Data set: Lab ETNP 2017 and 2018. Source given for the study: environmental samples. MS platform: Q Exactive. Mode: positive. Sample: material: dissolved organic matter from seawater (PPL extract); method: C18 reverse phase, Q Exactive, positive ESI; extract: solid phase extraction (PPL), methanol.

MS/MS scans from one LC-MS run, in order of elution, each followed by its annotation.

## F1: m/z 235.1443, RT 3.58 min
strong (>30%): 203.1178 [C12H15N2O+] 217.1338 [C13H17N2O+] 235.1442 [C13H19N2O2+ precursor]
medium (5-30%): 202.1097
weak (<5%): 146.0838 175.1233 [C11H15N2+] 188.0940 189.1393 190.0866 190.1229 193.1349 203.0808 217.0969 218.1172
Annotation: C13H19N2O2+; most likely C13H18N2O2 as [M+H]+. No structure assigned. Estimated probability 0.72.

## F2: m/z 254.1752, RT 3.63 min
strong (>30%): 254.1751 [C14H24NO3+ precursor]
medium (5-30%): 140.0706 [C7H10NO2+] 212.1280 [C11H18NO3+] 218.1535 [C14H20NO+] 236.1274 236.1642 [C14H22NO2+]
weak (<5%): 105.0701 [C8H9+] 124.0758 [C7H10NO+] 176.1063 [C11H14NO+] 194.1162 208.1325 [C12H18NO2+] 218.1183 236.2015 237.1250
Annotation: The ion is C14H24NO3+. Estimated probability 0.99.

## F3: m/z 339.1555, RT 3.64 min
strong (>30%): 105.0698 [C8H9+] 138.0548 [C7H8NO2+] 204.1389 [C13H18NO+] 245.1285 [C14H17N2O2+] 261.1241 [C14H17N2O3+] 289.1179 [C15H17N2O4+] 339.1540 [C16H23N2O6+ precursor]
medium (5-30%): 138.0909 [C8H12NO+] 145.1012 159.1174 [C12H15+] 187.1117 [C13H15O+] 307.1277 [C15H19N2O5+] 321.1423 322.1300 [C16H20NO6+]
Annotation: Best ion formula, uncertain: C16H23N2O6+. Estimated probability 0.72.

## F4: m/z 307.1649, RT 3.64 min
strong (>30%): 307.1658 [C16H23N2O4+ precursor]
medium (5-30%): 98.0600 [C5H8NO+] 116.0706 [C5H10NO2+] 124.0759 [C7H10NO+] 192.1017 [C11H14NO2+] 218.1183 [C13H16NO2+] 247.1090 257.1283 [C15H17N2O2+] 261.1231 [C14H17N2O3+] 275.1395 [C15H19N2O3+] 289.1168 289.1540 [C16H21N2O3+]
weak (<5%): 205.0986 290.1394 [C16H20NO4+]
Annotation: Best ion formula, uncertain: C16H23N2O4+. Estimated probability 0.83.

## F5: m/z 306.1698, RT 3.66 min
strong (>30%): 306.1699 [C17H24NO4+ precursor]
medium (5-30%): 96.0808 [C6H10N+] 256.1328 [C16H18NO2+] 262.1805 [C16H24NO2+] 274.1444 [C16H20NO3+] 288.1597 [C17H22NO3+]
weak (<5%): 109.0649 [C7H9O+] 153.0544 [C8H9O3+] 205.0857 [C12H13O3+] 228.1380 [C15H18NO+] 260.1655 [C16H22NO2+] 288.1266 288.1946 289.1556
Annotation: C17H24NO4+; most likely C17H23NO4 as [M+H]+. No structure assigned. Estimated probability 0.85.

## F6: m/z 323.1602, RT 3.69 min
strong (>30%): 291.1334 [C15H19N2O4+] 305.1487 [C16H21N2O4+] 306.1328 [C16H20NO5+] 323.1594 [C16H23N2O5+ precursor]
medium (5-30%): 126.0549 [C6H8NO2+] 138.0912 [C8H12NO+] 152.0704 [C8H10NO2+] 245.1288 [C14H17N2O2+] 246.1120 [C14H16NO3+] 247.1433 [C14H19N2O2+] 263.1403 273.1227 [C15H17N2O3+] 287.1348 305.1107
Annotation: The ion is C16H23N2O5+. Estimated probability 0.99.

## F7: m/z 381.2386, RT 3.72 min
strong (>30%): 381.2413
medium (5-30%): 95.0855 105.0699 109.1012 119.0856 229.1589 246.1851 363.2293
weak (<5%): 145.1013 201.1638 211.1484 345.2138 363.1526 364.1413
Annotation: Not annotated.

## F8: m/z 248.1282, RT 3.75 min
strong (>30%): 230.1174 [C14H16NO2+] 248.1279 [C14H18NO3+ precursor]
medium (5-30%): 202.1225 [C13H16NO+]
weak (<5%): 157.0494 187.0988 188.1062 [C12H14NO+] 202.0863 [C12H12NO2+] 213.1121 230.1549
Annotation: The ion is C14H18NO3+. Estimated probability 1.00.

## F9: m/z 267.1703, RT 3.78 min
strong (>30%): 138.0913 [C8H12NO+] 204.1383 [C13H18NO+] 249.1599 [C14H21N2O2+] 267.1706 [C14H23N2O3+ precursor]
medium (5-30%): 166.0866 [C9H12NO2+] 205.1462 [C13H19NO+•] 206.1540 [C13H20NO+] 208.1331 [C12H18NO2+] 222.1133 [C12H16NO3+] 222.1486 [C13H20NO2+] 232.1332 [C14H18NO2+] 249.1221 250.1073 250.1439 [C14H20NO3+]
Annotation: The ion is C14H23N2O3+. Estimated probability 1.00.

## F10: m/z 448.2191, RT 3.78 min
strong (>30%): 97.0648 [C6H9O+] 127.0753 [C7H11O2+] 155.0703 [C8H11O3+] 205.0859 [C12H13O3+]
medium (5-30%): 95.0491 [C6H7O+] 107.0490 [C7H7O+] 109.0647 [C7H9O+] 137.0597 [C8H9O2+] 177.0907 [C11H13O2+] 223.0964 [C12H15O4+] 331.1536 [C19H23O5+] 347.1475 [C19H23O6+] 359.1493 [C20H23O6+] 377.1601 [C20H25O7+]
Annotation: C20H34NO10+; most likely C20H30O10 as [M+NH4]+. No structure assigned. Estimated probability 0.97.

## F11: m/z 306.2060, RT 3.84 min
strong (>30%): 306.2056 [C18H28NO3+ precursor]
medium (5-30%): 260.2007 [C17H26NO+] 288.1950 [C18H26NO2+]
weak (<5%): 162.1276 [C11H16N+] 188.1434 [C13H18N+] 190.1226 [C12H16NO+] 216.1382 246.1313 270.1843 [C18H24NO+] 274.1255 288.1264 288.1606 289.1200 289.1553
Annotation: C18H28NO3+; most likely C18H27NO3 as [M+H]+. No structure assigned. Estimated probability 0.90.

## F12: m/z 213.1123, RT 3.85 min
strong (>30%): 107.0855 [C8H11+] 177.0910 [C11H13O2+] 213.1123 [C11H17O4+ precursor]
medium (5-30%): 109.0649 [C7H9O+] 119.0856 [C9H11+] 121.1011 131.0856 [C10H11+] 135.0804 147.0804 [C10H11O+] 149.0962 [C10H13O+] 153.0909 [C9H13O2+] 165.0911 [C10H13O2+] 167.1065 [C10H15O2+] 195.1015 [C11H15O3+]
Annotation: C11H17O4+; most likely C11H16O4 as [M+H]+. No structure assigned. Estimated probability 0.92.

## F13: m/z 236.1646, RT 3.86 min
strong (>30%): 236.1645 [C14H22NO2+ precursor]
medium (5-30%): 218.1541 [C14H20NO+]
weak (<5%): 95.0854 [C7H11+] 96.0808 [C6H10N+] 105.0699 [C8H9+] 114.0914 [C6H12NO+] 119.0855 [C9H11+] 152.1071 [C9H14NO+] 159.0653 164.1071 [C10H14NO+] 190.1224 [C12H16NO+] 190.1588 [C13H20N+] 208.1698 [C13H22NO+] 218.1214
Annotation: The ion is C14H22NO2+. Estimated probability 1.00.

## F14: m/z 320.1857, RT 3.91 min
strong (>30%): 320.1856 [C18H26NO4+ precursor]
medium (5-30%): 302.1757 [C18H24NO3+]
weak (<5%): 124.0755 [C7H10NO+] 146.0961 [C10H12N+] 152.0707 [C8H10NO2+] 260.1649 [C16H22NO2+] 274.1459 274.1803 [C17H24NO2+] 275.1393 284.1649 [C18H22NO2+] 288.1398 302.1412 302.2114 303.1334
Annotation: The ion is C18H26NO4+. Estimated probability 0.96.

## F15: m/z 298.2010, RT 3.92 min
strong (>30%): 123.0803 [C8H11O+] 197.1171 [C11H17O3+] 298.2023 [C16H28NO4+ precursor]
medium (5-30%): 84.0809 [C5H10N+] 109.0647 [C7H9O+] 109.1013 [C8H13+] 127.0754 [C7H11O2+] 151.1117 [C10H15O+] 179.1066 [C11H15O2+] 215.1280 [C11H19O4+] 263.1275 280.1904 [C16H26NO3+] 281.1378
weak (<5%): 107.0856 [C8H11+]
Annotation: Best ion formula, uncertain: C16H28NO4+. Estimated probability 0.68.

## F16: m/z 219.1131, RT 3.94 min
strong (>30%): 159.0917 [C10H11N2+] 160.0757 [C10H10NO+] 177.1022 [C10H13N2O+]
medium (5-30%): 201.1022 [C12H13N2O+] 219.1134 [C12H15N2O2+ precursor]
weak (<5%): 130.0650 132.0443 [C8H6NO+] 132.0807 [C9H10N+] 201.0659 201.1389
Annotation: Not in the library, but it fragments like C5:0 Serotonin (CCCCC(=O)NCCc1c[nH]c2ccc(O)cc12) offset by -42.0470 = -C3H6. 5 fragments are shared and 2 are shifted. Formula C12H14N2O2, [M+H]+. The formula is firmer than the structure.

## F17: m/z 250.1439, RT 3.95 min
strong (>30%): 250.1439 [C14H20NO3+ precursor]
medium (5-30%): 150.0914 [C9H12NO+] 232.1331 [C14H18NO2+]
weak (<5%): 83.0492 101.0597 [C5H9O2+] 190.1231 204.1380 [C13H18NO+] 218.1179 222.0762 232.0986 233.1284
Annotation: The ion is C14H20NO3+. Estimated probability 1.00.

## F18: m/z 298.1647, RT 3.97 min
strong (>30%): 281.1380 [C15H21O5+]
medium (5-30%): 119.0853 [C9H11+] 135.0804 197.1172 [C11H17O3+] 254.2114 263.1275 [C15H19O4+]
weak (<5%): 117.0546 [C5H9O3+] 175.1121 [C12H15O+] 217.1219 [C14H17O2+] 219.1376 [C14H19O2+] 235.1333 245.1173 [C15H17O3+] 280.1554 [C15H22NO4+] 280.1865
Annotation: The ion is C15H24NO5+. Estimated probability 1.00.

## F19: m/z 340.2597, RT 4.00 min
strong (>30%): 322.2487 [C18H32N3O2+] 340.2592 [C18H34N3O3+ precursor]
medium (5-30%): 100.1120 [C6H14N+] 114.0913 [C6H12NO+] 196.1696 [C12H22NO+] 209.1649 [C12H21N2O+] 213.1961 [C12H25N2O+] 226.1915 [C12H24N3O+]
weak (<5%): 83.0855 126.0913 [C7H12NO+] 210.1489 [C12H20NO2+] 223.1445 [C12H19N2O2+] 305.1388 323.1510
Annotation: C18H34N3O3+; most likely C18H33N3O3 as [M+H]+. No structure assigned. Class: Lactams. Estimated probability 0.92.
Ranked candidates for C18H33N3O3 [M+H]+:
  O=C1CCCCCNC(=O)CCCCC(=O)NCCCCCCN1 (in silico) (0.17)
  O=C1CCCCCNC(=O)CCCCCNC(=O)CCCCCN1 (0.12)
  other (0.71)

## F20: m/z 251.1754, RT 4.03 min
strong (>30%): 233.1650 [C14H21N2O+] 251.1756 [C14H23N2O2+ precursor]
medium (5-30%): 117.0546 124.0756 [C7H10NO+] 205.1701 [C13H21N2+] 206.1177 [C12H16NO2+] 233.1280 234.1123
weak (<5%): 145.1013 163.1112 163.1234 178.1227 [C11H16NO+] 192.1022 [C11H14NO2+] 219.1498 [C13H19N2O+]
Annotation: C14H23N2O2+; most likely C14H22N2O2 as [M+H]+. No structure assigned. Estimated probability 0.96.
